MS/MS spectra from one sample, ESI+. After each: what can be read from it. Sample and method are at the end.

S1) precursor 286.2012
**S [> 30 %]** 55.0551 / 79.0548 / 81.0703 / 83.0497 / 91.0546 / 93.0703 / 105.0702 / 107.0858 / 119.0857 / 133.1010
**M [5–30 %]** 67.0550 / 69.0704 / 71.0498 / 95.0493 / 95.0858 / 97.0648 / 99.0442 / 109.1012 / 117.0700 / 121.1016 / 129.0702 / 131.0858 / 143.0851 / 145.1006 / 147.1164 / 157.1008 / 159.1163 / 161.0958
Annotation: Peaks explained: 105.0702 C8H9+, 93.0703 C7H9+, 91.0546 C7H7+, 83.0497 C5H7O+. Ion C15H28NO4+, likely [M+NH4]+ of C15H24O4; structure open. Collision energy 27.5.

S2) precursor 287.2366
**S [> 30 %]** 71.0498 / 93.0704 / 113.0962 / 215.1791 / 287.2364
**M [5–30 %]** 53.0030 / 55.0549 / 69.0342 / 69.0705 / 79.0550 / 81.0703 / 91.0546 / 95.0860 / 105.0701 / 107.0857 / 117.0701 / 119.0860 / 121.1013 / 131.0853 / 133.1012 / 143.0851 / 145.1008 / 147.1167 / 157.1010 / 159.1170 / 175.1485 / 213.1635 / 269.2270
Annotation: Fragment formulas: 113.0962 C7H13O+, 71.0498 C4H7O+. The ion is C20H31O+. Collision energy 27.5.

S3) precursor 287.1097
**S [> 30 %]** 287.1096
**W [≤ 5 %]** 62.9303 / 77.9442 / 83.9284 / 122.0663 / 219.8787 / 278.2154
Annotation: Unknown. Collision energy 27.5.

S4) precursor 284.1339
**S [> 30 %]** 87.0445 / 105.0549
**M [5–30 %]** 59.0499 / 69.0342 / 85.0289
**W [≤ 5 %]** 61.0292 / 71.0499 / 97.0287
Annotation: Level 3: related to the [M+NH4]+ ion of Glucopyranoside, alpha-D-glucopyranosyl, 3-(2-methylpropanoate), CC(C)C(=O)OC1C(O)C(CO)OC(OC2OC(CO)C(O)C(O)C2O)C1O, with -C6H10O4 (-146.0579 Da). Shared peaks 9, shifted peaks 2. Formula C10H18O8, [M+NH4]+. The formula is firmer than the structure. Collision energy 27.5.

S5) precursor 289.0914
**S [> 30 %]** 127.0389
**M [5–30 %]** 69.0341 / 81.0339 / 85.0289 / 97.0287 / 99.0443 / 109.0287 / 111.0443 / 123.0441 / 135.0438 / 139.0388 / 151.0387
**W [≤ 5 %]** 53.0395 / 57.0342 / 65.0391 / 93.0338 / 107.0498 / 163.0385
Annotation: Main product ions: 135.0438 C8H7O2+, 127.0389 C6H7O3+, 123.0441 C7H7O2+, 109.0287 C6H5O2+. The ion is C12H17O8+. Class: Organooxygen compounds. Collision energy 27.5.

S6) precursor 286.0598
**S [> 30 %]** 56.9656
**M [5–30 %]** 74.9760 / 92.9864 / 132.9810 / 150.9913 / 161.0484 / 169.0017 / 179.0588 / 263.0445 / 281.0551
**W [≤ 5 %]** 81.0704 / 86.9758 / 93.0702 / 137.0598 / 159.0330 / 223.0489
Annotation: No confident match or formula. Collision energy 27.5.

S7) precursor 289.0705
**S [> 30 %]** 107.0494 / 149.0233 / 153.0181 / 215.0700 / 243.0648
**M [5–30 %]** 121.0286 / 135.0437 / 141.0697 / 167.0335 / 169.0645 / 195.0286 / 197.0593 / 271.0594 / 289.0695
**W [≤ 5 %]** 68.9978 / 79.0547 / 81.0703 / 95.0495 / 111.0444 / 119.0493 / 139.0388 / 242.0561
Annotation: Fragments: 243.0648 C14H11O4+, 215.0700 C13H11O3+, 153.0181 C7H5O4+, 149.0233 C8H5O3+, 121.0286 C7H5O2+, 107.0494 C7H7O+. C15H12O6, seen as [M+H]+. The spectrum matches Dihydrokaempferol, c1cc(O)ccc1C1Oc2cc(O)cc(O)c2C(=O)C1O (MSI level 2). Belongs to Phenylpropanoids and polyketides / Flavonoids. Collision energy 27.5.

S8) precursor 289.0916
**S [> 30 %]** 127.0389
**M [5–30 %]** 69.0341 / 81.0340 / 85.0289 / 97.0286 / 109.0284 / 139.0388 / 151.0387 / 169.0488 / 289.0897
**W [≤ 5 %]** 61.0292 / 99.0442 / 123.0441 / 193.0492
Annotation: Main product ions: 127.0389 C6H7O3+, 85.0289 C4H5O2+. The ion is C12H17O8+. Collision energy 27.5.

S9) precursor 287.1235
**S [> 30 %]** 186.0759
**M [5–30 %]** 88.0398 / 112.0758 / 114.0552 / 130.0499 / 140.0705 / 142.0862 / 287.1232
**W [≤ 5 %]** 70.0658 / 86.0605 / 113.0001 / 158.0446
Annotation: Fragment formulas: 186.0759 C8H12NO4+, 142.0862 C7H12NO2+, 130.0499 C5H8NO3+, 114.0552 C5H8NO2+, 112.0758 C6H10NO+, 88.0398 C3H6NO2+. The ion is C12H19N2O6+. Class: Carboxylic acids and derivatives. Collision energy 27.5.

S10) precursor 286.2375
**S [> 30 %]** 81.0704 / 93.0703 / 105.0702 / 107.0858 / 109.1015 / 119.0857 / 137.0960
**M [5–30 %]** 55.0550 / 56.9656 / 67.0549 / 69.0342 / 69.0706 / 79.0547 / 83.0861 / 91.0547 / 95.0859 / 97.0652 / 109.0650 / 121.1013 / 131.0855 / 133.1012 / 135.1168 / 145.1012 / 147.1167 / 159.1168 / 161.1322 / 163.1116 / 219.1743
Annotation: Ion C16H32NO3+, likely [M+NH4]+ of C16H28O3; structure open. Collision energy 27.5.

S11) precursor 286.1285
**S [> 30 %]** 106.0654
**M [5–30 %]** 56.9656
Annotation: Ion C13H20NO6+, likely [M+H]+ of C13H19NO6; structure open. Collision energy 27.5.
Chance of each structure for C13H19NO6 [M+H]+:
  Nc1ccccc1COC1OC(CO)C(O)C(O)C1O 24%
  OCc1ccccc1NC1OC(CO)C(O)C(O)C1O (in silico) 9%
  not listed 67%

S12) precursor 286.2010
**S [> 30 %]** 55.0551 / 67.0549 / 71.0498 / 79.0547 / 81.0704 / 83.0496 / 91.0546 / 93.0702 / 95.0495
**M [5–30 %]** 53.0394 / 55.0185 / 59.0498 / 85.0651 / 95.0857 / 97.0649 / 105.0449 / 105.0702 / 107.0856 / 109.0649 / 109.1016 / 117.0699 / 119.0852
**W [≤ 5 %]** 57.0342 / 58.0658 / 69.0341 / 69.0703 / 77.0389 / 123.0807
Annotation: Peaks explained: 91.0546 C7H7+, 81.0704 C6H9+. Level 3: related to the [M+NH4]+ ion of 14-hydroxy-14-(hydroxymethyl)-5,9-dimethyltetracyclo[11.2.1.0,.0,]hexadecane-5-carboxylic acid, CC1(C(=O)O)CCCC2(C)C3CCC4CC3(CCC12)CC4(O)CO, with -C5H8 (-68.0626 Da). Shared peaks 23, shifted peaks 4. That gives C15H24O4 ([M+NH4]+). The scaffold is a hypothesis. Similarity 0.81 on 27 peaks. Collision energy 27.5.

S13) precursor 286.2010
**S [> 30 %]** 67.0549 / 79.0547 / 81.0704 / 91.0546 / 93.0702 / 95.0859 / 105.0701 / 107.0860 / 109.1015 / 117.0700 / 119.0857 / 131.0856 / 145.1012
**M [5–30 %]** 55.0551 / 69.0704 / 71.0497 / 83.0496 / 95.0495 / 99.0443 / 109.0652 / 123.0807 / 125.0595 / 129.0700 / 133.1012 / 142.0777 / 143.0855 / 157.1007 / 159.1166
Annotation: Fragments: 109.1015 C8H13+, 105.0701 C8H9+, 91.0546 C7H7+, 67.0549 C5H7+. The ion is C15H28NO4+. Collision energy 27.5.

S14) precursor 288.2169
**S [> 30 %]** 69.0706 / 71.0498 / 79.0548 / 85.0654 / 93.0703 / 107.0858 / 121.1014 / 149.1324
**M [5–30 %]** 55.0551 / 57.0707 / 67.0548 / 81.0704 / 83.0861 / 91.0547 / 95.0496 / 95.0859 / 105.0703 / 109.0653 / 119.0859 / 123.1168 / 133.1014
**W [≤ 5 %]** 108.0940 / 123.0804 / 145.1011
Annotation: Ion C15H30NO4+, likely [M+NH4]+ of C15H26O4; structure open. Collision energy 27.5.

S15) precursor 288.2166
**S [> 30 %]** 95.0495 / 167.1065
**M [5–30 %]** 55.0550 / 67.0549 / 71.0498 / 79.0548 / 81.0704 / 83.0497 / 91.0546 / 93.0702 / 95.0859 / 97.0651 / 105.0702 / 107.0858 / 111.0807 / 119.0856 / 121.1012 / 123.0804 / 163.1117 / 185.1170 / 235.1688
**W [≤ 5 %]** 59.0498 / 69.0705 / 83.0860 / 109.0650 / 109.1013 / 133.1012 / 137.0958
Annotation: Ion C15H30NO4+, likely [M+NH4]+ of C15H26O4; structure open. Collision energy 27.5.

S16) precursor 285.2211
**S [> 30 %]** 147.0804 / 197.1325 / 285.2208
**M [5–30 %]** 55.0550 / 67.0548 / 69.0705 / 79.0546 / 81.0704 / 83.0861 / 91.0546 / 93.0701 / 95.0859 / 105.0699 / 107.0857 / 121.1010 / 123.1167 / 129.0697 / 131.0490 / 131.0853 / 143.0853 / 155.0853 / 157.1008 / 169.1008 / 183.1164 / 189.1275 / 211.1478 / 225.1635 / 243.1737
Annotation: Fragments: 197.1325 C15H17+, 147.0804 C10H11O+. The ion is C20H29O+. Class: Prenol lipids. Collision energy 27.5.

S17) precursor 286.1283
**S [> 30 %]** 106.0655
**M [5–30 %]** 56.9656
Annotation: Ion C13H20NO6+, likely [M+H]+ of C13H19NO6; structure open. Collision energy 27.5.
Chance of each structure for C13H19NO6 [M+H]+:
  Nc1ccccc1COC1OC(CO)C(O)C(O)C1O 24%
  OCc1ccccc1NC1OC(CO)C(O)C(O)C1O (in silico) 9%
  not listed 67%

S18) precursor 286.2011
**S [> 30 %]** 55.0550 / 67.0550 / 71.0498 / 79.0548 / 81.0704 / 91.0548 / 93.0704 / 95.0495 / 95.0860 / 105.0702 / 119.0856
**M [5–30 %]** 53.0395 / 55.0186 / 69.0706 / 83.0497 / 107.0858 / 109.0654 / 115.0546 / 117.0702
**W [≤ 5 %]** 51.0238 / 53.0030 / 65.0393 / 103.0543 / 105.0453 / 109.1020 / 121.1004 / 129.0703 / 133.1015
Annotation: Assigned ions: 95.0860 C7H11+, 95.0495 C6H7O+, 93.0704 C7H9+, 91.0548 C7H7+, 81.0704 C6H9+, 79.0548 C6H7+. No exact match. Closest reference: 14-hydroxy-14-(hydroxymethyl)-5,9-dimethyltetracyclo[11.2.1.0,.0,]hexadecane-5-carboxylic acid, CC1(C(=O)O)CCCC2(C)C3CCC4CC3(CCC12)CC4(O)CO ([M+NH4]+ 354.2639), shifted by -68.0626 (-C5H8). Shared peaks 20, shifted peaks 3. That gives C15H24O4 ([M+NH4]+). The link is tentative. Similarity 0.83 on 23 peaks. Collision energy 27.5.

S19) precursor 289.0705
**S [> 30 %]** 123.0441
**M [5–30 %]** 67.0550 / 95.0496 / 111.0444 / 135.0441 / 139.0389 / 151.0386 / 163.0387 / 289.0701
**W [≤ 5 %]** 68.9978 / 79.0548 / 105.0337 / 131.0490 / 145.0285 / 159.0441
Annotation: Peaks explained: 163.0387 C9H7O3+, 139.0389 C7H7O3+, 135.0441 C8H7O2+, 123.0441 C7H7O2+. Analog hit: epicatechin | Oc1cc(O)c2c(c1)OC(c1ccc(O)c(O)c1)C(O)C2 | [M+H]+ | delta -2.0157 | -H2. (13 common, 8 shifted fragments) So [M+H]+ of C15H12O6. Reads as two fewer hydrogens (one more ring or double bond). Treat the relationship as a lead only. Collision energy 27.5.

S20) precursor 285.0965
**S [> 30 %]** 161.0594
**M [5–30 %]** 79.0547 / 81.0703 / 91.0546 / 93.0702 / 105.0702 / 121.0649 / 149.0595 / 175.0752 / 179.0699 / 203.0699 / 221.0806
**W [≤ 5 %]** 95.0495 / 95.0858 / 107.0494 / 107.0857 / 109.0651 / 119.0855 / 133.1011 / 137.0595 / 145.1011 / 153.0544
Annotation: Assigned ions: 221.0806 C12H13O4+, 179.0699 C10H11O3+, 161.0594 C10H9O2+, 121.0649 C8H9O+. The ion is C13H17O7+. Collision energy 27.5.

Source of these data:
Species named by the depositors: Illicium henryi
Mass spectrometer: Q Exactive
Study: Reference metabolome of Illicium henryi, several tissues, redundant spectra removed
